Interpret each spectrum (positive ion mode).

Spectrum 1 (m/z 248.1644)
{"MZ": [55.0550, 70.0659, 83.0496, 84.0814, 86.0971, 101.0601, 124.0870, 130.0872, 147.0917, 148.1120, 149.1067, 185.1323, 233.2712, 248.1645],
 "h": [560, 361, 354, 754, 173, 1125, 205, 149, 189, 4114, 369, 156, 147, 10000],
 "ion": ["C4H7+", "C4H8N+", "C5H7O+", "C5H10N+", "C5H12N+", "C5H9O2+", "", "", "", "C10H14N+", "", "", "", "C15H22NO2+ precursor"]}
Assignment: The ion is C15H22NO2+. (p = 1.00). It comes off at 2.4 min.

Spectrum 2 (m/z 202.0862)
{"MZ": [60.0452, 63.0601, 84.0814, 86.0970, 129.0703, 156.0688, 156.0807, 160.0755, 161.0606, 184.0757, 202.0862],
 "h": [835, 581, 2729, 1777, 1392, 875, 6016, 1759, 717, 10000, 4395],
 "ion": ["C2H6NO+", "", "", "", "C10H9+ (loss of C2H3NO2)", "", "C11H10N+ (loss of CH2O2)", "C10H10NO+ (loss of C2H2O)", "C10H9O2+ (loss of C2H3N)", "C12H10NO+ (loss of H2O)", "C12H12NO2+ precursor"]}
Assignment: Formula C12H11NO2 ([M+H]+), rings plus double bonds: 8. No structure assigned. It comes off at 2.4 min.

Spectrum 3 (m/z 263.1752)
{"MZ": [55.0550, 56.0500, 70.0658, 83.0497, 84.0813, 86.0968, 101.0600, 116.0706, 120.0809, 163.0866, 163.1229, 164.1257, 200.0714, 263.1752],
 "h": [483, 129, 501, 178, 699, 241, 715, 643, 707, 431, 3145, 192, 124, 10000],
 "ion": ["C4H7+", "C3H6N+", "C4H8N+", "C5H7O+", "C5H10N+", "C5H12N+", "C5H9O2+", "C5H10NO2+", "C8H10N+", "C9H11N2O+", "C10H15N2+", "", "", "C15H23N2O2+ precursor"]}
Assignment: The ion is C15H23N2O2+. (p = 0.96). It comes off at 2.4 min.
Chance of each structure: CN1CCCC1c1ccc[n+](CCCCC(=O)O)c1 as [M]+ (in silico): 0.10; 5-hydroxy-1-(4-phenylpiperazin-1-yl)pentan-1-one, O=C(CCCCO)N1CCN(c2ccccc2)CC1 as [M+H]+: 0.05; O=C(CCCCO)N1CCCCC1c1cccnc1 as [M+H]+ (in silico): 0.03; other: 0.82

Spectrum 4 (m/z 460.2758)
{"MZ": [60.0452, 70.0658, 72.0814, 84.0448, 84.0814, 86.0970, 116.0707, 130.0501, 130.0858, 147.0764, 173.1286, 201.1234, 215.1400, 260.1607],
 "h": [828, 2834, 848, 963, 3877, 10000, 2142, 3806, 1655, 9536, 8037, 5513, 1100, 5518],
 "ion": ["C2H6NO+", "C4H8N+", "C4H10N+", "C4H6NO+", "C5H10N+", "C5H12N+", "C5H10NO2+", "C5H8NO3+", "C6H12NO2+", "C5H11N2O3+", "C8H17N2O2+", "C9H17N2O3+", "C10H19N2O3+", "C11H22N3O4+"]}
Assignment: C20H38N5O7+; most likely C20H37N5O7 as [M+H]+. No structure assigned. (p = 0.96). It comes off at 2.4 min.

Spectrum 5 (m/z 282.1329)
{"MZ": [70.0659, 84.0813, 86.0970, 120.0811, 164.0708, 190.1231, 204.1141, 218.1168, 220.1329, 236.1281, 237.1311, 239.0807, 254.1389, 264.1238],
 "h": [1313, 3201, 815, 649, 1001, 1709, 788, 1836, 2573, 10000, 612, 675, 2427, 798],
 "ion": ["C4H8N+", "C5H10N+", "C5H12N+", "C8H10N+", "C9H10NO2+", "C12H16NO+ (loss of C2H4O4)", "", "", "C13H18NO2+ (loss of CH2O3)", "C13H18NO3+ (loss of CH2O2)", "", "", "C13H20NO4+ (loss of CO)", "C14H18NO4+ (loss of H2O)"]}
Assignment: C14H20NO5+; most likely C14H19NO5 as [M+H]+. No structure assigned. (p = 0.97). It comes off at 2.4 min.

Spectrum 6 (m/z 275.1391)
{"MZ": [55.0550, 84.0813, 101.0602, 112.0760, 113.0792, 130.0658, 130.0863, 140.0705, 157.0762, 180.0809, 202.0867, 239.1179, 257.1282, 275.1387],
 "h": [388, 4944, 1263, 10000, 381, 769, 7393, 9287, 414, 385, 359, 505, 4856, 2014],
 "ion": ["", "C5H10N+", "C5H9O2+", "C6H10NO+", "", "C9H8N+", "C6H12NO2+", "C7H10NO2+", "C10H9N2+", "", "", "C15H15N2O+ (loss of 2 H2O)", "C15H17N2O2+ (loss of H2O)", "C15H19N2O3+ precursor"]}
Assignment: The ion is C15H19N2O3+. (p = 0.98). It comes off at 2.4 min.

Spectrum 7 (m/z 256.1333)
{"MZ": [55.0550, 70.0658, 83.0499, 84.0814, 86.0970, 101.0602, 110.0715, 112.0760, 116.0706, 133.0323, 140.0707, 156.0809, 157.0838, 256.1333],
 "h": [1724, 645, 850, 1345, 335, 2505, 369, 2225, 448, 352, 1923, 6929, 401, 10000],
 "ion": ["C4H7+", "C4H8N+", "C5H7O+", "C5H10N+", "C5H12N+", "C5H9O2+", "", "C6H10NO+", "C5H10NO2+", "", "C7H10NO2+", "C11H10N+", "", "C16H18NO2+ precursor"]}
Assignment: C16H18NO2+; most likely C16H18NO2 as [M]+. No structure assigned. Class: Pyridines and derivatives. (p = 0.90). It comes off at 2.4 min.
Chance of each structure for C16H18NO2 [M]+: O=C(O)CCCC[n+]1ccc(-c2ccccc2)cc1 (in silico): 0.18; O=C(O)CCCC[n+]1cccc(-c2ccccc2)c1 (in silico): 0.03; other: 0.79

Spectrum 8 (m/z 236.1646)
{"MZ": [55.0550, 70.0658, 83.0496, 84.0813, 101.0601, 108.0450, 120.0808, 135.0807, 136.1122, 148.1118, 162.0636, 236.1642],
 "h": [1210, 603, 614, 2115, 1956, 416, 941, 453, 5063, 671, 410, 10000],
 "ion": ["C4H7+", "C4H8N+", "C5H7O+", "C5H10N+", "C5H9O2+", "C6H6NO+", "C8H10N+", "C9H11O+", "C9H14N+", "C10H14N+ (loss of C4H8O2)", "", "C14H22NO2+ precursor"]}
Assignment: The ion is C14H22NO2+. (p = 0.99). It comes off at 2.5 min.

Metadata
Species: Rattus norvegicus
MS platform: Q Exactive
Preparation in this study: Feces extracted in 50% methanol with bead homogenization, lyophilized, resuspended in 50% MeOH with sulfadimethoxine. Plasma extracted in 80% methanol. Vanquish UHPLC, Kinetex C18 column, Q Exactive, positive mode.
Material: feces
Time: time point 1
Strain: Sprague Dawley
Method: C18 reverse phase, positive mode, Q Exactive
Latitude and longitude as deposited: 42.06 N, 87.67 W
Treatment: control diet
Extract: methanol-water methanol-water (1:1)
Project: ONR Primary - Stool and Plasma
Accession: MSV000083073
